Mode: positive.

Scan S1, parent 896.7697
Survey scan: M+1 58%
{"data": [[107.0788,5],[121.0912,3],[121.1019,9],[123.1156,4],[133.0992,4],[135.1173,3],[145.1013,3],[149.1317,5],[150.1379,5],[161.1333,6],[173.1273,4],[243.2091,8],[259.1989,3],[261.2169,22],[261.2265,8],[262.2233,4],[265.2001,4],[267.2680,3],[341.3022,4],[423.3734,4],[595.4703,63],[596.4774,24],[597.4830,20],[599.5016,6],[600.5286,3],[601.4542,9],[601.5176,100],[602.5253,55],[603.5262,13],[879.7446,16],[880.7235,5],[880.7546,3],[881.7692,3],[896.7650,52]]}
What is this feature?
triacylglycerol; TG 54:6; C57H98O6; [M+NH4]+. It comes off at 8.1 min. Energy setting: 20.
Assigned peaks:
- 149.1317 = C11H17+
- 161.1333 = C12H17+
- 595.4703 = C39H63O4+
- 596.4774 = C39H64O4+•
- 599.5016 = C39H67O4+
- 601.5176 = C39H69O4+
- 602.5253 = C39H70O4+•
- 879.7446 = C57H99O6+ loss of NH3
- 896.7650 = C57H102NO6+ (precursor)

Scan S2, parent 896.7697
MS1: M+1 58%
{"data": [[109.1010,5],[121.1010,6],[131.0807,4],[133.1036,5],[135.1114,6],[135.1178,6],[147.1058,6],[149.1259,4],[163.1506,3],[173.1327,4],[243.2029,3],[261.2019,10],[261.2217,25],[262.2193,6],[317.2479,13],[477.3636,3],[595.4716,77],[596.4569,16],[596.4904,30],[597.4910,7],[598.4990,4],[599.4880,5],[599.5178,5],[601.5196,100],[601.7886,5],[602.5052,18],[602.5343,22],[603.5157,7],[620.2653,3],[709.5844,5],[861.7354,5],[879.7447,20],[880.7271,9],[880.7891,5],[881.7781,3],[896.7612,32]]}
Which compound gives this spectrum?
The ion is C57H102NO6+. Likely class: Glycerolipids. (p = 0.98). It comes off at 8.1 min. Energy setting: 20.
Assigned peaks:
- 109.1010 = C8H13+
- 135.1178 = C10H15+
- 261.2217 = C18H29O+
- 317.2479 = C21H33O2+
- 595.4716 = C39H63O4+
- 596.4904 = C35H66NO6+
- 601.5196 = C39H69O4+
- 602.5343 = C35H72NO6+
- 861.7354 = C57H97O5+ loss of H2O + NH3
- 879.7447 = C57H99O6+ loss of NH3
- 896.7612 = C57H102NO6+ (precursor)

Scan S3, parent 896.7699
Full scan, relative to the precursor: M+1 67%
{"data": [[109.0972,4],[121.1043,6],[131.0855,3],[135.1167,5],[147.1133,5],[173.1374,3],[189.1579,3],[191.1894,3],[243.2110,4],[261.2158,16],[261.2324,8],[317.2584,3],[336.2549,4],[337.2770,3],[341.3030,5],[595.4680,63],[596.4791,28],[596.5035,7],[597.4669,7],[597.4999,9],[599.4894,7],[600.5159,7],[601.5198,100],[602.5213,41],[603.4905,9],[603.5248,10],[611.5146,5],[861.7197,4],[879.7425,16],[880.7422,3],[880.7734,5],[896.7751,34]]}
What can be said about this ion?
Lipid: TG 54:6 (C57H98O6, [M+NH4]+). It comes off at 8.1 min. Energy setting: 20.
Assigned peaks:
- 135.1167 = C10H15+
- 243.2110 = C18H27+
- 336.2549 = C20H34NO3+
- 341.3030 = C21H41O3+
- 596.4791 = C39H64O4+•
- 596.5035 = C39H66NO3+
- 601.5198 = C39H69O4+
- 879.7425 = C57H99O6+ loss of NH3
- 896.7751 = C57H102NO6+ (precursor)

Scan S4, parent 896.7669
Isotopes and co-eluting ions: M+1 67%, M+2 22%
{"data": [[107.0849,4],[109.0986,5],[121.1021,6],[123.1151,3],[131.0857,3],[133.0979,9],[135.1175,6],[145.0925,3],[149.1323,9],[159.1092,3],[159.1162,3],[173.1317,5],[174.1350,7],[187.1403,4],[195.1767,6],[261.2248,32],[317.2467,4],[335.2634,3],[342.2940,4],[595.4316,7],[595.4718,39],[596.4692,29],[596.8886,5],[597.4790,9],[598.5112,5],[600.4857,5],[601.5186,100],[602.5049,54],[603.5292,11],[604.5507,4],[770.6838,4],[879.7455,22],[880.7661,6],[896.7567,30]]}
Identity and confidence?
The ion is C57H102NO6+. (p = 1.00). It comes off at 8.2 min. Energy setting: 20.
Assigned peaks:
- 135.1175 = C10H15+
- 149.1323 = C11H17+
- 173.1317 = C13H17+
- 595.4718 = C39H63O4+
- 596.4692 = C38H62NO4+
- 601.5186 = C39H69O4+
- 879.7455 = C57H99O6+ loss of NH3

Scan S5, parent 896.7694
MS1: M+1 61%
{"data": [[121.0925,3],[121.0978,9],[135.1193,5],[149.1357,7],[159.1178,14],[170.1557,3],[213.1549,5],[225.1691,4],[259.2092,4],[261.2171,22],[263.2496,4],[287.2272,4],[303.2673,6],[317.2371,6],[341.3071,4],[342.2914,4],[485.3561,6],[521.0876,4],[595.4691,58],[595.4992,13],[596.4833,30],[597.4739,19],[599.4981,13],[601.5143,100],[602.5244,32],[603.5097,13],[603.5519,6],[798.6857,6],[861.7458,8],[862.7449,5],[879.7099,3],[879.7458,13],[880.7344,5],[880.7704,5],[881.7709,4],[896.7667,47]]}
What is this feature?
Lipid: TG 54:6 (C57H98O6, [M+NH4]+). Sum composition; the individual chains are not resolved. It comes off at 8.2 min. Energy setting: 20.
Assigned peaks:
- 159.1178 = C12H15+
- 303.2673 = C21H35O+
- 595.4691 = C39H63O4+
- 595.4992 = C39H65NO3+•
- 596.4833 = C39H64O4+•
- 602.5244 = C39H70O4+•
- 603.5519 = C43H71O+
- 879.7458 = C57H99O6+ loss of NH3
- 880.7344 = C56H98NO6+ loss of CH4
- 896.7667 = C57H102NO6+ (precursor)

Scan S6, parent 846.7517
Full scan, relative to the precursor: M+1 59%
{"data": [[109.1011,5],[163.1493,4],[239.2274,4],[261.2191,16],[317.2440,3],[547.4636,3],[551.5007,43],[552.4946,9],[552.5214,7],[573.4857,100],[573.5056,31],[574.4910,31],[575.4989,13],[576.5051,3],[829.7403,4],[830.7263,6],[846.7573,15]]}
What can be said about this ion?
[M+NH4]+ of TG 50:3, C53H96O6 (rule-based lipid annotation). It comes off at 8.2 min. Energy setting: 20.
Assigned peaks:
- 109.1011 = C8H13+
- 551.5007 = C35H67O4+
- 573.4857 = C37H65O4+
- 573.5056 = C34H69O6+
- 830.7263 = C52H96NO6+ loss of CH4
- 846.7573 = C53H100NO6+ (precursor)

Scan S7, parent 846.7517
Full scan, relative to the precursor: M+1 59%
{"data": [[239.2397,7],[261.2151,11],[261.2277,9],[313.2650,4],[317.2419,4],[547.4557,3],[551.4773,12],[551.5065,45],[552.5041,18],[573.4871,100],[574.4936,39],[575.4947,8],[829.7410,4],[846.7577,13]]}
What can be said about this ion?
[M+NH4]+ of TG 50:3, C53H96O6 (rule-based lipid annotation). It comes off at 8.2 min. Energy setting: 20.
Assigned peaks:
- 551.5065 = C35H67O4+
- 573.4871 = C37H65O4+
- 574.4936 = C37H66O4+•
- 846.7577 = C53H100NO6+ (precursor)

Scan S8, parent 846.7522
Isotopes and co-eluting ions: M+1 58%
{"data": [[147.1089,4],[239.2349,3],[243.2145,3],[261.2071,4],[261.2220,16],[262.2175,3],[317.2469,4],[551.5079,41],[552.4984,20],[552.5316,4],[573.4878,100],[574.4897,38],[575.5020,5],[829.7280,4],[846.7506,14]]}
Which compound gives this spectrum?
[M+NH4]+ of TG 50:3, C53H96O6 (rule-based lipid annotation). It comes off at 8.2 min. Energy setting: 20.
Assigned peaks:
- 261.2220 = C18H29O+
- 552.4984 = C34H66NO4+
- 573.4878 = C37H65O4+
- 575.5020 = C37H67O4+
- 829.7280 = C53H97O6+ loss of NH3
- 846.7506 = C53H100NO6+ (precursor)

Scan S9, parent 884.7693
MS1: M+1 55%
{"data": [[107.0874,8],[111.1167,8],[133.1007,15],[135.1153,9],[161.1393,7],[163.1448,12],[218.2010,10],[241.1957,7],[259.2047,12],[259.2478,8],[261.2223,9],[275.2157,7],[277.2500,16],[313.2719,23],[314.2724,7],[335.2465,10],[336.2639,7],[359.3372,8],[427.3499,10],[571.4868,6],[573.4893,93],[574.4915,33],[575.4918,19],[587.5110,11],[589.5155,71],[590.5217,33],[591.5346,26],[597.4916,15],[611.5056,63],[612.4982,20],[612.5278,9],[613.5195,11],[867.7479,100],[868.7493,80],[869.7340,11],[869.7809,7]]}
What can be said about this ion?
The ion is C56H102NO6+. Likely class: Glycerolipids. (p = 0.95). It comes off at 8.2 min. Energy setting: 20.
Assigned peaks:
- 111.1167 = C8H15+
- 133.1007 = C10H13+
- 241.1957 = C18H25+
- 259.2047 = C18H27O+
- 261.2223 = C18H29O+
- 313.2719 = C19H37O3+
- 335.2465 = C20H33NO3+•
- 573.4893 = C37H65O4+
- 589.5155 = C38H69O4+
- 591.5346 = C38H71O4+
- 611.5056 = C40H67O4+
- 612.4982 = C39H66NO4+
- 613.5195 = C40H69O4+
- 867.7479 = C56H99O6+ loss of NH3
- 868.7493 = C56H100O6+•

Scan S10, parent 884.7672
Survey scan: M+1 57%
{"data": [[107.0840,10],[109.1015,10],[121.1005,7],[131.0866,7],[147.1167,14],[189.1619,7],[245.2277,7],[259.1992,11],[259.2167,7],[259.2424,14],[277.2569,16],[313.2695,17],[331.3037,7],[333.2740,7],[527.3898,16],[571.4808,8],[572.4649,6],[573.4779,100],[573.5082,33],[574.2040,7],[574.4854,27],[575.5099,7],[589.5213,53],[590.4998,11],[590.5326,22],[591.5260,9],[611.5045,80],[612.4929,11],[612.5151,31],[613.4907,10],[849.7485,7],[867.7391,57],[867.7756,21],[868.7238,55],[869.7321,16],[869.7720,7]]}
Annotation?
The ion is C56H102NO6+. Likely class: Glycerolipids. (p = 0.99). It comes off at 8.2 min. Energy setting: 20.
Assigned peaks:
- 109.1015 = C8H13+
- 147.1167 = C11H15+
- 245.2277 = C18H29+
- 259.2424 = C19H31+
- 572.4649 = C36H62NO4+
- 573.4779 = C36H63NO4+•
- 573.5082 = C34H69O6+
- 574.4854 = C36H64NO4+
- 589.5213 = C38H69O4+
- 590.5326 = C34H72NO6+
- 611.5045 = C40H67O4+
- 867.7391 = C56H99O6+ loss of NH3

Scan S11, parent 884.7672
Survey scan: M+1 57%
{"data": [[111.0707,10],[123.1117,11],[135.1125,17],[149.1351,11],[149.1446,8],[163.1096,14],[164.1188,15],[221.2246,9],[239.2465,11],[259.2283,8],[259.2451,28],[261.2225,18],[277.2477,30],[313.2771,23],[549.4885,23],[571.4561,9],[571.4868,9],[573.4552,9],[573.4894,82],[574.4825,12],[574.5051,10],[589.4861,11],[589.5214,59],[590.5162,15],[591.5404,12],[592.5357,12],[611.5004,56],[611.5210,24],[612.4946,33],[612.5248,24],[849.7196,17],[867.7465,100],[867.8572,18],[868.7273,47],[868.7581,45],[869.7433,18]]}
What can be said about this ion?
The ion is C56H102NO6+. Likely class: Glycerolipids. (p = 0.93). It comes off at 8.2 min. Energy setting: 20.
Assigned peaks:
- 164.1188 = C11H16O+•
- 259.2283 = C15H31O3+
- 261.2225 = C18H29O+
- 313.2771 = C22H35N+•
- 549.4885 = C35H65O4+
- 573.4894 = C37H65O4+
- 574.4825 = C36H64NO4+
- 574.5051 = C33H68NO6+
- 589.4861 = C37H65O5+
- 589.5214 = C38H69O4+
- 590.5162 = C37H68NO4+
- 591.5404 = C41H69NO+•
- 611.5004 = C40H67O4+
- 611.5210 = C37H71O6+
- 867.7465 = C56H99O6+ loss of NH3
- 869.7433 = C55H99NO6+•

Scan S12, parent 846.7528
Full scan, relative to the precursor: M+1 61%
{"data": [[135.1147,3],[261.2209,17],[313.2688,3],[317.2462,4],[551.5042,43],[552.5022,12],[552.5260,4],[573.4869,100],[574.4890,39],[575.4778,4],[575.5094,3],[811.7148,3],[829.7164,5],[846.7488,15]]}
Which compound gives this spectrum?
[M+NH4]+ of TG 50:3, C53H96O6 (rule-based lipid annotation). Sum composition; the individual chains are not resolved. It comes off at 8.2 min. Energy setting: 20.
Assigned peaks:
- 261.2209 = C18H29O+
- 317.2462 = C21H33O2+
- 551.5042 = C35H67O4+
- 573.4869 = C37H65O4+
- 846.7488 = C53H100NO6+ (precursor)

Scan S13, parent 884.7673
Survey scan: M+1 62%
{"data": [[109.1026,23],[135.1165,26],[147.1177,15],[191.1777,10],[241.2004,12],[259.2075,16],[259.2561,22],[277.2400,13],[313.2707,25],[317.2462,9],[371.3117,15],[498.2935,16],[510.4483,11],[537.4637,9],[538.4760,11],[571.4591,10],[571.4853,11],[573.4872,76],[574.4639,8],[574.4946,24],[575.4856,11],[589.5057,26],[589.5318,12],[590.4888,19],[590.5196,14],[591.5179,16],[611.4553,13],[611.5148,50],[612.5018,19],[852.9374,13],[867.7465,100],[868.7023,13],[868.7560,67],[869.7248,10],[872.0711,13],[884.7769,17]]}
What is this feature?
The ion is C56H102NO6+. Likely class: Glycerolipids. (p = 0.97). It comes off at 8.2 min. Energy setting: 20.
Assigned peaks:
- 135.1165 = C10H15+
- 147.1177 = C11H15+
- 277.2400 = C18H31NO+•
- 317.2462 = C21H33O2+
- 537.4637 = C37H61O2+
- 538.4760 = C37H62O2+•
- 573.4872 = C37H65O4+
- 574.4946 = C37H66O4+•
- 589.5057 = C37H67NO4+•
- 590.4888 = C37H66O5+•
- 612.5018 = C39H66NO4+
- 867.7465 = C56H99O6+ loss of NH3
- 868.7560 = C56H100O6+•
- 884.7769 = C56H102NO6+ (precursor)

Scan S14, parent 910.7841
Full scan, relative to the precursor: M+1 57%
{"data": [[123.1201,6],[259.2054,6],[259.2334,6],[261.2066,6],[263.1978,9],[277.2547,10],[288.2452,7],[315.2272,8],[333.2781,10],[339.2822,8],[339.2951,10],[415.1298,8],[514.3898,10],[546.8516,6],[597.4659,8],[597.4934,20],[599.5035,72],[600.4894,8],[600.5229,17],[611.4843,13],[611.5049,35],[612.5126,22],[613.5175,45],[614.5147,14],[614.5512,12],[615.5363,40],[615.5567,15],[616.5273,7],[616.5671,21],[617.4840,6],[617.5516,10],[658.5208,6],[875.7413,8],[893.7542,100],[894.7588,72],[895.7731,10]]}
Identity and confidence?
The ion is C58H104NO6+. Likely class: Glycerolipids. (p = 0.98). It comes off at 8.3 min. Energy setting: 20.
Assigned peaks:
- 259.2054 = C18H27O+
- 261.2066 = C14H29O4+
- 333.2781 = C22H37O2+
- 514.3898 = C32H52NO4+
- 599.5035 = C39H67O4+
- 600.5229 = C35H70NO6+
- 611.5049 = C40H67O4+
- 612.5126 = C40H68O4+•
- 613.5175 = C40H69O4+
- 614.5147 = C39H68NO4+
- 614.5512 = C40H72NO3+
- 615.5363 = C40H71O4+
- 615.5567 = C37H75O6+
- 616.5273 = C39H70NO4+
- 616.5671 = C40H74NO3+
- 617.5516 = C40H73O4+
- 893.7542 = C58H101O6+ loss of NH3
- 894.7588 = C57H100NO6+ loss of CH4

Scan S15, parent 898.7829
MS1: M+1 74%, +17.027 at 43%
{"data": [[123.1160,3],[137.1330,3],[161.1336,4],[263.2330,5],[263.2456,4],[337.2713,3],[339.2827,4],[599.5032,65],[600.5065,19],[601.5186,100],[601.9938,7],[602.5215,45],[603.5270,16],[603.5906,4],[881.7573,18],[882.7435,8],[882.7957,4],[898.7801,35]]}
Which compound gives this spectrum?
Level 3: TG 54:5 | C57H100O6 | [M+NH4]+. It comes off at 8.3 min. Energy setting: 20.
Assigned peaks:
- 599.5032 = C39H67O4+
- 601.5186 = C39H69O4+
- 881.7573 = C57H101O6+ loss of NH3
- 898.7801 = C57H104NO6+ (precursor)

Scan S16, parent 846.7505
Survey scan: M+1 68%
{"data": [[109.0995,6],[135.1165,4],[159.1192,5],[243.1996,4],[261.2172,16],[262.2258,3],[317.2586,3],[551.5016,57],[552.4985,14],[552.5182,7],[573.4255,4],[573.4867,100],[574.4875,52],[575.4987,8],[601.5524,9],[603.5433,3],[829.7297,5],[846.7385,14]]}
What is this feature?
[M+NH4]+ of TG 50:3, C53H96O6 (rule-based lipid annotation). It comes off at 8.3 min. Energy setting: 20.
Assigned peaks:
- 551.5016 = C35H67O4+
- 552.4985 = C34H66NO4+
- 573.4867 = C37H65O4+
- 601.5524 = C40H73O3+
- 829.7297 = C53H97O6+ loss of NH3

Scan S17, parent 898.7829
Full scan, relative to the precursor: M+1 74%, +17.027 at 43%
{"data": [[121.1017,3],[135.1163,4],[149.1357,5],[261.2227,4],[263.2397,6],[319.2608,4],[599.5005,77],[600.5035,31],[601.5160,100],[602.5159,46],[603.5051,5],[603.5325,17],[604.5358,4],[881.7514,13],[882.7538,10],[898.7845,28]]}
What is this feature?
The ion is C57H104NO6+. Likely class: Glycerolipids. (p = 1.00). It comes off at 8.3 min. Energy setting: 20.
Assigned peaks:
- 135.1163 = C10H15+
- 599.5005 = C39H67O4+
- 601.5160 = C39H69O4+
- 602.5159 = C38H68NO4+
- 603.5325 = C39H71O4+
- 882.7538 = C56H100NO6+ loss of CH4
- 898.7845 = C57H104NO6+ (precursor)

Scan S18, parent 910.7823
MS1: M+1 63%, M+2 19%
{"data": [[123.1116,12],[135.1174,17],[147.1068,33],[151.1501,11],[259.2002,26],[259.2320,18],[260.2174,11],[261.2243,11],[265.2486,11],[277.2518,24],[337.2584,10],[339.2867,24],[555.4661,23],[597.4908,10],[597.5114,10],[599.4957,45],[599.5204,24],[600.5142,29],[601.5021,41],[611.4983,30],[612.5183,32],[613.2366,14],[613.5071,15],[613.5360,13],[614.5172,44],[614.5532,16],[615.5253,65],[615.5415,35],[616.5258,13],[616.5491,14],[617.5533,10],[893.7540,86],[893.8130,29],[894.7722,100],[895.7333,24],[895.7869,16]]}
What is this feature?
The ion is C58H104NO6+. Likely class: Glycerolipids. (p = 0.98). It comes off at 8.3 min. Energy setting: 20.
Assigned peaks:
- 135.1174 = C10H15+
- 277.2518 = C19H33O+
- 337.2584 = C17H37O6+
- 555.4661 = C36H61NO3+•
- 597.4908 = C39H65O4+
- 600.5142 = C39H68O4+•
- 612.5183 = C36H70NO6+
- 613.5071 = C39H67NO4+•
- 614.5172 = C39H68NO4+
- 614.5532 = C40H72NO3+
- 615.5253 = C39H69NO4+•
- 616.5491 = C36H74NO6+
- 893.7540 = C58H101O6+ loss of NH3
- 894.7722 = C58H102O6+•

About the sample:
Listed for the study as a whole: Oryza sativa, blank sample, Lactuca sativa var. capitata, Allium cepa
Acquired on: Waters Xevo G2 Q-Tof
Run details: tissue: leaf, stem; growth med: soil (promix and vermiculite); organism: Luffa aegyptiaca
Study: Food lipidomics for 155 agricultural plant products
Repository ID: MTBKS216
